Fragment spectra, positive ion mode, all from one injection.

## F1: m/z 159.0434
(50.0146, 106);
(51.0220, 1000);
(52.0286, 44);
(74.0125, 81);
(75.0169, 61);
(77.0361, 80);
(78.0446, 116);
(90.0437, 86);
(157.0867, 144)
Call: Ion formula C10H7O2+; adduct and structure open. This ion alone may not settle the call. RT = 1.0 min

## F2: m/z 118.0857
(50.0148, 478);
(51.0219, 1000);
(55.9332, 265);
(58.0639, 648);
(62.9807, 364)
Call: Peaks explained: 58.0639 C3H8N+, 51.0219 C4H3+. Ion formula C5H12NO2+; adduct and structure open. RT = 1.2 min

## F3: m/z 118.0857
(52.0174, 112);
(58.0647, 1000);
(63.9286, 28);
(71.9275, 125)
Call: Ion formula C5H12NO2+; adduct and structure open. RT = 0.0 min

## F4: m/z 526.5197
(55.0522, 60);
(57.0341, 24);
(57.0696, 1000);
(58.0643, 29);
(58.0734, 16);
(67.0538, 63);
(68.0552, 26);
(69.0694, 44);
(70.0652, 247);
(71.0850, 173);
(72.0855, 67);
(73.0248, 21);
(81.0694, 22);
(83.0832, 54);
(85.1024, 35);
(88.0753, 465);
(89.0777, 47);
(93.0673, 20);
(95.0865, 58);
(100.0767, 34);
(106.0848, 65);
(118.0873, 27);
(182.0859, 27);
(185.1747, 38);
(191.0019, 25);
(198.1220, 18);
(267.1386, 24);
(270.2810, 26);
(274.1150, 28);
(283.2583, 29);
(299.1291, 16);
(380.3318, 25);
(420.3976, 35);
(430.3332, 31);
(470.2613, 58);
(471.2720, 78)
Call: Ion formula C33H68NO3+; adduct and structure open. RT = 2.4 min

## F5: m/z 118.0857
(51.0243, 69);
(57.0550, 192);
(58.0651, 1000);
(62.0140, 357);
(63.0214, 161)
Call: Ion formula C5H12NO2+; adduct and structure open. RT = 1.5 min

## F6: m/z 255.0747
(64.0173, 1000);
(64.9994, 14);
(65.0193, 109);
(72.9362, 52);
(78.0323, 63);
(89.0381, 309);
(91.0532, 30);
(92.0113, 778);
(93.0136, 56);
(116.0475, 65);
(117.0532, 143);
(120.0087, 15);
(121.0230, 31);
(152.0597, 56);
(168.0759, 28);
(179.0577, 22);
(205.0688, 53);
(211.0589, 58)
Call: Unassigned. RT = 1.5 min

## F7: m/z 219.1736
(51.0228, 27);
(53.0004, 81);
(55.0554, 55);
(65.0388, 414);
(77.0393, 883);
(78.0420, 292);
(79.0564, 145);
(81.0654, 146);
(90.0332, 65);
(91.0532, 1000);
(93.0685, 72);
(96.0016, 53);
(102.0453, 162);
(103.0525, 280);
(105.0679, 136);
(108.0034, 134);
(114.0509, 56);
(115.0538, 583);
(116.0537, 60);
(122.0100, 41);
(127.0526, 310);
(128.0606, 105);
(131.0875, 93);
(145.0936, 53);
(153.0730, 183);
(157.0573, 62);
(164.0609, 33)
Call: Ion formula C15H23O+; adduct and structure open. RT = 1.7 min

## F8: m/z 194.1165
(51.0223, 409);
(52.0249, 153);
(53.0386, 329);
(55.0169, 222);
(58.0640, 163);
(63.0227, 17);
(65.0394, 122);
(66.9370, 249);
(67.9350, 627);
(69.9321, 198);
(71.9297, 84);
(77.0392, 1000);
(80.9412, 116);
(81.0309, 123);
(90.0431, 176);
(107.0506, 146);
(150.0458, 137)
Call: Ion C11H16NO2+, likely [M+H]+ of C11H15NO2; structure open. RT = 0.8 min

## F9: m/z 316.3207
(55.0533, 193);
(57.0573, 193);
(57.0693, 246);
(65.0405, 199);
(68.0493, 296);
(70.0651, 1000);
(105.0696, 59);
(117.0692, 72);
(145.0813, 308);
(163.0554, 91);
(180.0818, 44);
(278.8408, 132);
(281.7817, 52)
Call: Ion formula C19H42NO2+; adduct and structure open. Class: Fatty Acyls. RT = 2.3 min

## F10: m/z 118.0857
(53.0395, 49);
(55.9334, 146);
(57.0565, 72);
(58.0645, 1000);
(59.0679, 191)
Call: Ion formula C5H12NO2+; adduct and structure open. RT = 0.9 min

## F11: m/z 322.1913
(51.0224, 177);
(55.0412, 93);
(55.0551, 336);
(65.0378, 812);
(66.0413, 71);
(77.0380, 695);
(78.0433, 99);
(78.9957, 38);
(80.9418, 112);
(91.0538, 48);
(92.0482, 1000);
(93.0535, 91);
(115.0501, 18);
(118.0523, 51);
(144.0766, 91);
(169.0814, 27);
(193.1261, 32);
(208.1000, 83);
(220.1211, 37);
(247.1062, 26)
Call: No confident match or formula. RT = 1.9 min

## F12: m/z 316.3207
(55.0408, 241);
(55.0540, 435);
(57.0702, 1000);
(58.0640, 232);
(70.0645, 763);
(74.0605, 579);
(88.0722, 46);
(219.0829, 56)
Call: Ion formula C19H42NO2+; adduct and structure open. RT = 2.3 min.
Candidates for C19H41NO2 [M+H]+, with the chance of each: 2-[2-hydroxyethyl(pentadecyl)amino]ethanol, CCCCCCCCCCCCCCCN(CCO)CCO, p=0.26 | not listed, p=0.74

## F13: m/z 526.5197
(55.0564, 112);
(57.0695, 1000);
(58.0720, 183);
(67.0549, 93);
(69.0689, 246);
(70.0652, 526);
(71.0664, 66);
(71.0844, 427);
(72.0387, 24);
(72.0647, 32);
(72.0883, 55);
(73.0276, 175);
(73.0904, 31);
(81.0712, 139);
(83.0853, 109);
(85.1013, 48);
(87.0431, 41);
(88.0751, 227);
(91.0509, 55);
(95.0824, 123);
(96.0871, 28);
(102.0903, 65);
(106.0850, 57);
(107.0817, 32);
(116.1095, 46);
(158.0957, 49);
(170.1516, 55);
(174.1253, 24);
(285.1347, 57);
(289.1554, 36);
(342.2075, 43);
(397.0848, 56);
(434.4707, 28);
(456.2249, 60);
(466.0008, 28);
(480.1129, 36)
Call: Main product ions: 71.0844 C5H11+, 57.0695 C4H9+. Ion formula C33H68NO3+; adduct and structure open. RT = 2.3 min

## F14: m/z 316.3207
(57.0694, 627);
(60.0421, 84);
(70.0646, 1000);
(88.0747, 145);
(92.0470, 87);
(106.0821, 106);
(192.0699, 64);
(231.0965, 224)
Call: Ion formula C19H42NO2+; adduct and structure open. RT = 2.2 min

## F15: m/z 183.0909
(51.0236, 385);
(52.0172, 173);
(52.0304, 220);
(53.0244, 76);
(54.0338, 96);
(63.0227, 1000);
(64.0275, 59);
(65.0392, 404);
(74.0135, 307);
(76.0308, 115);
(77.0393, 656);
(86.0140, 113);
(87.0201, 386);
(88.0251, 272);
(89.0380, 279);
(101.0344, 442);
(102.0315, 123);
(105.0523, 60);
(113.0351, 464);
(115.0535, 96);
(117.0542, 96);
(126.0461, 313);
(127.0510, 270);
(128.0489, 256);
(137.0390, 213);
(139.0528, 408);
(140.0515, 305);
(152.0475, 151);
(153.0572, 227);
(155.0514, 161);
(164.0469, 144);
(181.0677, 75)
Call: Ion C12H11N2+, likely [M+H]+ of C12H10N2; structure open. RT = 1.7 min.
Candidates for C12H10N2 [M+H]+, with the chance of each: 5,10-dihydrophenazine, c1ccc2c(c1)Nc1ccccc1N2, p=0.20 | 9H-carbazol-3-amine, Nc1ccc2[nH]c3ccccc3c2c1, p=0.05 | not listed, p=0.75

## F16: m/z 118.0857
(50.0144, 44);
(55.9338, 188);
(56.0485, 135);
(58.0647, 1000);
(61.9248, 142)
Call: Assigned ions: 58.0647 C3H8N+, 56.0485 C3H6N+. Ion formula C5H12NO2+; adduct and structure open. RT = 1.2 min

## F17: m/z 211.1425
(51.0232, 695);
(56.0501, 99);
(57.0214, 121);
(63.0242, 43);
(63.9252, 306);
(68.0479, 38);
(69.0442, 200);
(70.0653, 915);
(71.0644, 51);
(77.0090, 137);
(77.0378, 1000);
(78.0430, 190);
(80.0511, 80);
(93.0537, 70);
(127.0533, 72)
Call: Ion C11H19N2O2+, likely [M+H]+ of C11H18N2O2; structure open. RT = 1.2 min.
Candidates for C11H18N2O2 [M+H]+, with the chance of each: Cyclo(proline-leucine), CC(C)CC1NC(=O)C2CCCN2C1=O, p=0.48 | not listed, p=0.52

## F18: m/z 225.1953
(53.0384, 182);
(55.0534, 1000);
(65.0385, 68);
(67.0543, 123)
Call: Ion C13H25N2O+, likely [M+H]+ of C13H24N2O; structure open. RT = 2.0 min.
Candidates for C13H24N2O [M+H]+, with the chance of each: Dicyclohexylurea, O=C(NC1CCCCC1)NC1CCCCC1, p=0.16 | not listed, p=0.84

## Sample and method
Species: Antarctic bacteria
Acquired on: Agilent QTOF
Study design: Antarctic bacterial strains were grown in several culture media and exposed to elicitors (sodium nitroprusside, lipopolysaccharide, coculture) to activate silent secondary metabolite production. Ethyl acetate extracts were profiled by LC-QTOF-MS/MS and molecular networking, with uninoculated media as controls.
Medium: CGA
Study: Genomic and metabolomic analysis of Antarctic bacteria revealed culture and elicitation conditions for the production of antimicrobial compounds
Tags: Metabolome, Antarctic, Bacteria
